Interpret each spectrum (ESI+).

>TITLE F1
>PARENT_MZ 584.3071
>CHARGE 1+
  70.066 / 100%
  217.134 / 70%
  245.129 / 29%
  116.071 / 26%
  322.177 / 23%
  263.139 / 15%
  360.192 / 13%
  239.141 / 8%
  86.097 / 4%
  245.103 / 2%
Assigned ions: 217.134 C13H17N2O+, 70.066 C4H8N+. C30H42N5O7+; most likely C30H41N5O7 as [M+H]+. No structure assigned. Estimated probability 0.99. Retention time: 613 s.
Ranked candidates for C30H41N5O7 [M+H]+: CCC(C)C(NC(=O)C1CCC(=O)N1)C(=O)N1CCCC1C(=O)NC(Cc1ccccc1)C(=O)N1CCCC1C(=O)O (in silico): 0.12; not listed: 0.88

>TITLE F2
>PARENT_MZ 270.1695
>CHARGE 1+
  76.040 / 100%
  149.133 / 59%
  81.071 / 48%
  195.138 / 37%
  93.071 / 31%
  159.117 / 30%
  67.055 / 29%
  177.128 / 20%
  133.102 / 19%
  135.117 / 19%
Fragment formulas: 149.133 C11H17+, 76.040 C2H6NO2+. Ion formula C14H24NO4+; adduct and structure open. Estimated probability 1.00. Retention time: 626 s.

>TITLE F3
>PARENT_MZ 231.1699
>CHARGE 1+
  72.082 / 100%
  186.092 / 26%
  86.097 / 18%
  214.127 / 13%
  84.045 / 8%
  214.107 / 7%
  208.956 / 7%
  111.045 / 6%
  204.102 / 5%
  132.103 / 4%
Main product ions: 86.097 C5H12N+, 84.045 C4H6NO+, 72.082 C4H10N+. C11H23N2O3+; most likely C11H22N2O3 as [M+H]+. No structure assigned. Estimated probability 0.98. Retention time: 628 s.

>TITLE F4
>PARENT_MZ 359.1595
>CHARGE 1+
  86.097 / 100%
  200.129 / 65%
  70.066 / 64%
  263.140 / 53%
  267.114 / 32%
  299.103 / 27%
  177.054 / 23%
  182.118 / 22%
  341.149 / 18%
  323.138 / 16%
Assigned ions: 200.129 C10H18NO3+, 86.097 C5H12N+, 70.066 C4H8N+. Tentative composition C19H23N2O5+. Estimated probability 0.56. Retention time: 608 s.

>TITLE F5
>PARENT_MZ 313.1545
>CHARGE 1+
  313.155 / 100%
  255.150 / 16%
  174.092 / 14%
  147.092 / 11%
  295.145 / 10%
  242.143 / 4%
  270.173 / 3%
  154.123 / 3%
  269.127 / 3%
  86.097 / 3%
Main product ions: 255.150 C16H19N2O+, 174.092 C11H12NO+, 147.092 C9H11N2+. C18H21N2O3+; most likely C18H20N2O3 as [M+H]+. No structure assigned. Estimated probability 0.85. Retention time: 610 s.

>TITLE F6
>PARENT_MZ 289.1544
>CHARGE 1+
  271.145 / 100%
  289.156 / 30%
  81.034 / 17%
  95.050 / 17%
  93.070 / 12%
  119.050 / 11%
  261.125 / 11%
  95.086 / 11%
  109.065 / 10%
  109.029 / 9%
Fragments: 271.145 C16H19N2O2+, 261.125 C14H17N2O3+, 119.050 C8H7O+, 95.050 C6H7O+, 93.070 C7H9+, 81.034 C5H5O+. Ion formula C16H21N2O3+; adduct and structure open. Estimated probability 0.99. Retention time: 611 s.

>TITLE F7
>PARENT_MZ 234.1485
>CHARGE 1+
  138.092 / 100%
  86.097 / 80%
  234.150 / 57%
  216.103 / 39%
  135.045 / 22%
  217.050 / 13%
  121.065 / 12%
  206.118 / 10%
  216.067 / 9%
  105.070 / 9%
Peaks explained: 138.092 C8H12NO+, 135.045 C8H7O2+, 86.097 C5H12N+. Ion formula C14H20NO2+; adduct and structure open. Estimated probability 0.99. Retention time: 623 s.

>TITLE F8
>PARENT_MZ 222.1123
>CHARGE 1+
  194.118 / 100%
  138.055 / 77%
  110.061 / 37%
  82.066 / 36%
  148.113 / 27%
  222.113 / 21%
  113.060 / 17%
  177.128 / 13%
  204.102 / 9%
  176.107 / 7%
Assigned ions: 194.118 C11H16NO2+, 148.113 C10H14N+, 138.055 C7H8NO2+, 113.060 C6H9O2+, 110.061 C6H8NO+, 82.066 C5H8N+. C12H16NO3+; most likely C12H15NO3 as [M+H]+. No structure assigned. Estimated probability 0.79. Retention time: 611 s.
Ranked candidates for C12H15NO3 [M+H]+: CCC(C)C1C(=O)OCc2ccc(C=O)n21: 0.42; Cc1ccc(C=O)n1C1C(=O)OC(C)C1C (in silico): 0.03; not listed: 0.55

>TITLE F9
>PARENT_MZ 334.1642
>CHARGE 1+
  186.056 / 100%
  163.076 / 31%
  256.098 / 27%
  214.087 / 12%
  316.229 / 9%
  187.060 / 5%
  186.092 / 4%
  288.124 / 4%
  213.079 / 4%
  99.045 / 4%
Main product ions: 288.124 C16H18NO4+, 256.098 C15H14NO3+, 214.087 C13H12NO2+, 186.092 C12H12NO+, 186.056 C11H8NO2+, 163.076 C10H11O2+. Formula C18H23NO5 ([M+H]+), rings plus double bonds: 8. No structure assigned. Retention time: 626 s.

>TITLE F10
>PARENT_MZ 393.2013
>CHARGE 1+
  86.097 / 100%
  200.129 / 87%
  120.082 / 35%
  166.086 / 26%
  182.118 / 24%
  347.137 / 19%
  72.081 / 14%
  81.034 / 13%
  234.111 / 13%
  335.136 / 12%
Assigned ions: 200.129 C10H18NO3+, 182.118 C10H16NO2+, 120.082 C8H10N+, 86.097 C5H12N+, 81.034 C5H5O+, 72.081 C4H10N+. C20H29N2O6+; most likely C20H28N2O6 as [M+H]+. No structure assigned. Estimated probability 0.94. Retention time: 629 s.

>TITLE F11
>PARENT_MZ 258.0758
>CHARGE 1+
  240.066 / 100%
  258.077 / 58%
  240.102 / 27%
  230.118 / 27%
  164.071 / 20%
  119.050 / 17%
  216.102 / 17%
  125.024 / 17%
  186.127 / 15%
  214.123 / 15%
Main product ions: 240.066 C14H10NO3+, 125.024 C6H5O3+, 119.050 C8H7O+. Ion formula C14H12NO4+; adduct and structure open. Estimated probability 0.96. Retention time: 619 s.

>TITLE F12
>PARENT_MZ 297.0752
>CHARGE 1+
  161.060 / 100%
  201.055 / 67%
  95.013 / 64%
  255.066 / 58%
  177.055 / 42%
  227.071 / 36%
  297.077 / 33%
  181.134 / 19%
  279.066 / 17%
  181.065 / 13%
Peaks explained: 201.055 C12H9O3+, 161.060 C10H9O2+. Ion formula C17H13O5+; adduct and structure open. Estimated probability 1.00. Retention time: 608 s.

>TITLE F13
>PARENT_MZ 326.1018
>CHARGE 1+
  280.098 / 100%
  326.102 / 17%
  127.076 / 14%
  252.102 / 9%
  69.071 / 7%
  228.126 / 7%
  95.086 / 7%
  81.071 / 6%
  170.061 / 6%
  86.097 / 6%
Assigned ions: 280.098 C17H14NO3+, 252.102 C16H14NO2+, 81.071 C6H9+, 69.071 C5H9+. C18H16NO5+; most likely C18H15NO5 as [M+H]+. No structure assigned. Estimated probability 0.81. Retention time: 612 s.

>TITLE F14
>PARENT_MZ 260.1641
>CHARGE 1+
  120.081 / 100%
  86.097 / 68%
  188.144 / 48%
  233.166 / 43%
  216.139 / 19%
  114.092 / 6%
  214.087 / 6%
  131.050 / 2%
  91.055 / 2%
Assigned ions: 216.139 C14H18NO+, 188.144 C13H18N+, 120.081 C8H10N+, 114.092 C6H12NO+, 86.097 C5H12N+. Ion formula C16H22NO2+; adduct and structure open. Class: Carboxylic acids and derivatives. Estimated probability 0.94. Retention time: 614 s.

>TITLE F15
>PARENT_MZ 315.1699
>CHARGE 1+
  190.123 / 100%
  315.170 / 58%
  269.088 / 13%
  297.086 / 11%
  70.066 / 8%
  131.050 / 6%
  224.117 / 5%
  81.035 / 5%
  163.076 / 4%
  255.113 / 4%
Fragment formulas: 190.123 C12H16NO+, 70.066 C4H8N+. Ion formula C18H23N2O3+; adduct and structure open. Estimated probability 0.97. Retention time: 628 s.

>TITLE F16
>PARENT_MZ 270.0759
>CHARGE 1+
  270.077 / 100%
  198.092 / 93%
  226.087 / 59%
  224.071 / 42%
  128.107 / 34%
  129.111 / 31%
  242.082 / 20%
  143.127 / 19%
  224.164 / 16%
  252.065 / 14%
Assigned ions: 226.087 C14H12NO2+, 198.092 C13H12NO+. Ion formula C15H12NO4+; adduct and structure open. Estimated probability 0.98. Retention time: 614 s.

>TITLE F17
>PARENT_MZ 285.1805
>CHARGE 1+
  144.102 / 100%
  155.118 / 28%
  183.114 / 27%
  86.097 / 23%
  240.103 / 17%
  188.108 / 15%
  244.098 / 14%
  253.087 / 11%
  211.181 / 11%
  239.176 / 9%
Assigned ions: 155.118 C8H15N2O+, 144.102 C7H14NO2+. Ion formula C14H25N2O4+; adduct and structure open. Estimated probability 0.97. Retention time: 615 s.

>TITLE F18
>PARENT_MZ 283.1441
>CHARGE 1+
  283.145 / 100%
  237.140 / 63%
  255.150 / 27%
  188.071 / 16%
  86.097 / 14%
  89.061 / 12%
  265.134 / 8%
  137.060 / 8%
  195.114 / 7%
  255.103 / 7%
Fragments: 255.150 C16H19N2O+, 237.140 C16H17N2+, 188.071 C11H10NO2+, 86.097 C5H12N+. Ion formula C17H19N2O2+; adduct and structure open. Estimated probability 0.99. Retention time: 620 s.

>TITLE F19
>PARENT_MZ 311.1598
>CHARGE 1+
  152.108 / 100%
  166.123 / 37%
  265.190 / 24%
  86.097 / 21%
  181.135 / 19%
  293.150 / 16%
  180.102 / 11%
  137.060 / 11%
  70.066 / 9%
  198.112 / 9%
Fragments: 181.135 C10H17N2O+, 166.123 C10H16NO+, 152.108 C9H14NO+, 86.097 C5H12N+. Tentative composition C15H23N2O5+. Estimated probability 0.57. Retention time: 612 s.

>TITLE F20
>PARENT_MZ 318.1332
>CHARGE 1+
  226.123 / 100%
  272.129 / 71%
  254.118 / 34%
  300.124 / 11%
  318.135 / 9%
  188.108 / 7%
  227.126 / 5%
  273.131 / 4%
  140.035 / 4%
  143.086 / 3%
Fragment formulas: 272.129 C16H18NO3+, 226.123 C15H16NO+. C17H20NO5+; most likely C17H19NO5 as [M+H]+. No structure assigned. Estimated probability 0.73. Retention time: 619 s.

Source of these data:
Source given for the study: cereal vinegar sediment (food)
MS platform: Q Exactive HF-X
Method: positive mode, HSS T3, Q Exactive HF-X
Material: cereal vinegar sediment
Extract: 80% methanol
Data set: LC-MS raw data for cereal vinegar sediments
